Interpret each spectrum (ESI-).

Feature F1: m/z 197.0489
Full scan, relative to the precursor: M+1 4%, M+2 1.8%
strong (>30%): 197.0491 [precursor]
medium (5-30%): 94.9808 [CH3O3S-] 79.9571
weak (<5%): 165.0231 [C5H9O4S- (CH4O lost)] 134.8653 96.9599 179.0385
Assignment: Likely formula C6H14O5S ([M-H]-, ion C6H13O5S-). RT 4.8 min.

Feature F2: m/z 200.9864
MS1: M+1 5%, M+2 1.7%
strong (>30%): 156.9966 [C6H5O3S- (CO2 lost)] 200.9866 [precursor]
medium (5-30%): 93.0345 [C6H5O-]
Assignment: C7H5O5S- fits the precursor and fragments; [M-H]- of C7H6O5S. Structure not assigned. RT 4.9 min.

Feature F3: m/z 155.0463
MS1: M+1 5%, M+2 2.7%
strong (>30%): 155.0464 [precursor]
medium (5-30%): 140.0229 [C5H4N2O3-•]
weak (<5%): 113.0608 96.9600 95.0503 122.9559 137.0608 111.0451 81.9529 123.0198 [C5H3N2O2- (CH4O lost)]
Assignment: Likely formula C6H8N2O3 ([M-H]-, ion C6H7N2O3-). RT 4.9 min.
Chance of each structure for C6H8N2O3 [M-H]-: 0.14 6-methoxy-5-methyl-1H-pyrimidine-2,4-dione, COc1[nH]c(=O)[nH]c(=O)c1C; 0.86 none of these

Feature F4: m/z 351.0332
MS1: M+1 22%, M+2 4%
strong (>30%): 351.0337 [precursor]
medium (5-30%): 287.0717 [C19H11O3- (O2S lost)]
weak (<5%): 255.2338 79.9573 325.1874 270.0696 242.2538
Assignment: Likely formula C19H12O5S ([M-H]-, ion C19H11O5S-). RT 5.0 min.
Chance of each structure for C19H12O5S [M-H]-: 0.26 2-(3-oxoxanthen-9-yl)benzenesulfonic acid, O=c1ccc2c(-c3ccccc3S(=O)(=O)O)c3ccccc3oc-2c1; 0.04 O=S1(=O)OC2(c3ccccc3Oc3cc(O)ccc32)c2ccccc21 (in silico); 0.04 2-(dibenzofuran-2-carbonyl)benzenesulfonic acid, O=C(c1ccc2oc3ccccc3c2c1)c1ccccc1S(=O)(=O)O; 0.66 none of these

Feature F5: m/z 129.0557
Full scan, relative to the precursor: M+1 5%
strong (>30%): 129.0558 [precursor] 85.0293 [C4H5O2- (C2H4O lost)]
weak (<5%): 85.0656 [C5H9O- (CO2 lost)]
Assignment: The ion is C6H9O3-. RT 5.2 min.

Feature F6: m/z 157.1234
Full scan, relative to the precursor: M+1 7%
strong (>30%): 157.1235 [precursor]
weak (<5%): 113.0973 [C7H13O- (C2H4O lost)] 139.0764 97.0658 [C6H9O- (C3H8O lost)] 59.0133 [C2H3O2- (C7H14 lost)]
Assignment: Likely formula C9H18O2 ([M-H]-, ion C9H17O2-). RT 5.2 min.
Chance of each structure for C9H18O2 [M-H]-: 0.10 Heptyl acetate, CCCCCCCOC(C)=O; 0.04 7-methyloctanoic acid, CC(C)CCCCCC(=O)O; 0.04 Perlargonic acid, CCCCCCCCC(=O)O; 0.82 none of these

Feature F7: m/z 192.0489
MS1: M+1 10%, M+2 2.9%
strong (>30%): 74.0066 [C2H4NS-]
medium (5-30%): 71.9910 [C2H2NS-]
Assignment: Likely formula C10H11NOS ([M-H]-, ion C10H10NOS-). Class: Benzene and substituted derivatives. RT 5.2 min.
Chance of each structure for C10H11NOS [M-H]-: 0.20 N-ethanethioyl-2-phenylacetamide, CC(=S)NC(=O)Cc1ccccc1; 0.10 O=C(Cc1ccccc1)NC=CS (in silico); 0.70 none of these

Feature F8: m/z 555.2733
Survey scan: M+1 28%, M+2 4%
strong (>30%): 152.9960 [C3H6O5P-] 327.2333 [C22H31O2-] 283.2432 [C21H31-]
medium (5-30%): 59.0133 [C2H3O2-] 78.9588 [O3P-] 171.0065 [C3H8O6P-] 245.0434 [C6H14O8P-] 227.0328 [C6H12O7P-] 229.1963 [C17H25-] 121.1024 [C9H13-] 135.1179 [C10H15-]
weak (<5%): 177.1654 [C13H21-] 149.1337 [C11H17-] 175.1492 107.0868 249.1866 161.1337 133.1024
Assignment: Lipid: LPG 22:6 (C28H45O9P, [M-H]-). The chain is known only by its carbons and double bonds. RT 5.3 min.

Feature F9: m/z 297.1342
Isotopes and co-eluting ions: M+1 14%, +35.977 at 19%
strong (>30%): 101.0244 [C4H5O3-] 73.0291 [C3H5O2-] 163.0614 [C6H11O5-] 59.0133 [C2H3O2-] 71.0135 [C3H3O2-] 85.0293 [C4H5O2-]
medium (5-30%): 97.0295 [C5H5O2-] 113.0245 [C5H5O3-] 115.0401 [C5H7O3-] 89.0243 [C3H5O3-] 297.1343 [precursor] 103.0401 [C4H7O3-] 69.0342 [C4H5O-] 131.0350 [C5H7O4-] 57.0340 [C3H5O-]
weak (<5%): 161.0456 [C6H9O5-] 127.0402 [C6H7O3-] 55.0184 133.0660
Assignment: Likely formula C15H22O6 ([M-H]-, ion C15H21O6-). RT 5.3 min.

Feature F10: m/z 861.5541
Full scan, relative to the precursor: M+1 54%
strong (>30%): 281.2486 [C18H33O2-] 241.0120 [C6H10O8P-]
medium (5-30%): 152.9960 [C3H6O5P-] 78.9588 [O3P-] 223.0014 [C6H8O7P-] 279.2331 [C18H31O2-] 283.2644 [C18H35O2-]
weak (<5%): 96.9696 [H2O4P-] 259.0224 297.0382 417.2414
Assignment: [M-H]- of PI 18:1_18:1, C45H83O13P (rule-based lipid annotation). RT 5.4 min.

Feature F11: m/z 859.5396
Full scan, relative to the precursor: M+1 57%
strong (>30%): 241.0120 [C6H10O8P-] 279.2330 [C18H31O2-] 281.2487 [C18H33O2-] 255.2330 [C16H31O2-] 152.9960 [C3H6O5P-] 305.2492 [C20H33O2-] 78.9588 [O3P-]
medium (5-30%): 223.0014 [C6H8O7P-] 96.9696 [H2O4P-] 256.2364 259.0224 [C6H12O9P-] 277.2175 [C18H29O2-] 283.2644 [C18H35O2-] 297.0383 [C9H14O9P-] 303.2331 [C20H31O2-] 304.2365 315.0490 [C9H16O10P-]
weak (<5%): 242.0154 391.2260 [C19H36O6P-] 417.2415 579.2949 257.2393
Assignment: [M-H]- of PI 36:3, C45H81O13P (rule-based lipid annotation). RT 5.4 min.

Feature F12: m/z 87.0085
strong (>30%): 87.0086 [precursor]
weak (<5%): 59.0133 [C2H3O2- (CO lost)] 58.9648
Assignment: The ion is C3H3O3-. May be an in-source fragment. RT 5.4 min.

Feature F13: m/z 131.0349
strong (>30%): 87.0450 [C4H7O2- (CO2 lost)] 131.0350 [precursor]
medium (5-30%): 87.0336 85.0293 [C4H5O2- (CH2O2 lost)] 113.0246 [C5H5O3- (H2O lost)] 68.9978 [C3HO2- (C2H6O2 lost)]
Assignment: The ion is C5H7O4-. RT 6.4 min.

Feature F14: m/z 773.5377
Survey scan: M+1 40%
strong (>30%): 281.2487 [C18H33O2-]
Assignment: Likely formula C42H79O10P ([M-H]-, ion C42H78O10P-). Class: Glycerophospholipids. RT 7.7 min.

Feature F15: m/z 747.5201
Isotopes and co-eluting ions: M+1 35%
strong (>30%): 281.2487 [C18H33O2-] 255.2331 [C16H31O2-]
medium (5-30%): 152.9960 [C3H6O5P-]
weak (<5%): 171.0066 [C3H8O6P-] 78.9588 [O3P-]
Assignment: Lipid: PG 16:0_18:1 (C40H77O10P, [M-H]-). RT 8.2 min.

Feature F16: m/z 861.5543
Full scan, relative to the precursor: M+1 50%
strong (>30%): 281.2487 [C18H33O2-] 241.0120 [C6H10O8P-]
medium (5-30%): 152.9960 [C3H6O5P-] 78.9588 [O3P-] 223.0014 [C6H8O7P-] 279.2331 [C18H31O2-] 283.2645 [C18H35O2-]
weak (<5%): 259.0225 [C6H12O9P-] 96.9696 [H2O4P-] 297.0383 417.2419
Assignment: PI 18:1_18:1, C45H83O13P, [M-H]-; phosphatidylinositol by its class-specific fragments. RT 8.8 min.

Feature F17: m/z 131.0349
strong (>30%): 87.0450 [C4H7O2- (CO2 lost)] 131.0351 [precursor]
medium (5-30%): 85.0293 [C4H5O2- (CH2O2 lost)] 87.0337 113.0245 [C5H5O3- (H2O lost)]
Assignment: The ion is C5H7O4-. RT 9.0 min.

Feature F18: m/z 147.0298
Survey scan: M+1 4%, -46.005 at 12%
strong (>30%): 85.0293 [C4H5O2- (CH2O3 lost)] 147.0301 [precursor] 129.0195 [C5H5O4- (H2O lost)] 73.0291 [C3H5O2- (C2H2O3 lost)] 117.0194 [C4H5O4- (CH2O lost)]
medium (5-30%): 103.0402 [C4H7O3- (CO2 lost)] 99.0088 [C4H3O3- (CH4O2 lost)] 61.9878
weak (<5%): 57.0340
Assignment: The ion is C5H7O5-. RT 9.2 min.

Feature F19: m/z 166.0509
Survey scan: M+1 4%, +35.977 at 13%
strong (>30%): 138.0562 [C7H8NO2- (CO lost)] 166.0511 [precursor] 108.0456 [C6H6NO- (C2H2O2 lost)] 136.0405 [C7H6NO2- (CH2O lost)]
medium (5-30%): 79.9571 106.9810 164.0354
Assignment: Level 2: Pyridoxal | C8H9NO3 | [M-H]- | Cc1ncc(CO)c(C=O)c1O. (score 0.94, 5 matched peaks). RT 9.2 min.

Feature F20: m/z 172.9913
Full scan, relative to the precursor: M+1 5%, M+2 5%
strong (>30%): 172.9915 [precursor]
medium (5-30%): 79.9570
weak (<5%): 109.0296 [C6H5O2- (O2S lost)] 111.0817 136.8631 93.0347 [C6H5O- (SO3 lost)]
Assignment: Likely formula C6H6O4S ([M-H]-, ion C6H5O4S-). RT 9.2 min.
Chance of each structure for C6H6O4S [M-H]-: 0.30 Phenolsulfonic acid, O=S(=O)(O)c1ccc(O)cc1; 0.21 O-phenolsulfonic acid, O=S(=O)(O)c1ccccc1O; 0.10 m-Phenolsulfonic acid, O=S(=O)(O)c1cccc(O)c1; 0.39 none of these

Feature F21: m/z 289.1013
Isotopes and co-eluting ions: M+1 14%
strong (>30%): 74.0066 [C2H4NS-] 171.0599 [C7H11N2OS-]
medium (5-30%): 192.0491 [C10H10NOS- (C5H7NO lost)]
weak (<5%): 71.9910 128.0541
Assignment: Likely formula C15H18N2O2S ([M-H]-, ion C15H17N2O2S-). RT 9.3 min.
Chance of each structure for C15H18N2O2S [M-H]-: 0.20 CC1(C)CN2C(=O)C(NC(=O)Cc3ccccc3)C2S1 (in silico); 0.80 none of these

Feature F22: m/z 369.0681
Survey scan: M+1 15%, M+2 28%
strong (>30%): 192.0491 [C10H10NOS-] 74.0066 [C2H4NS-]
medium (5-30%): 169.0871 [C9H13O3-] 171.0601 [C7H11N2OS-]
Assignment: [M+Cl]- of C16H18N2O4S: Penicillin G, CC1(C)SC2C(NC(=O)Cc3ccccc3)C(=O)N2C1C(=O)O, or an isomer much like it. RT 9.3 min.
Chance of each structure for C16H18N2O4S [M+Cl]-: 0.93 Penicillin G, CC1(C)SC2C(NC(=O)Cc3ccccc3)C(=O)N2C1C(=O)O; 0.07 none of these

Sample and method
Species: Mus musculus
MS platform: Thermo Exactive Plus Orbitrap
Method: HILIC, negative mode
Time: 9 h
Treatment: LPS
Material: bone marrow-derived macrophages
Genotype: wild type
This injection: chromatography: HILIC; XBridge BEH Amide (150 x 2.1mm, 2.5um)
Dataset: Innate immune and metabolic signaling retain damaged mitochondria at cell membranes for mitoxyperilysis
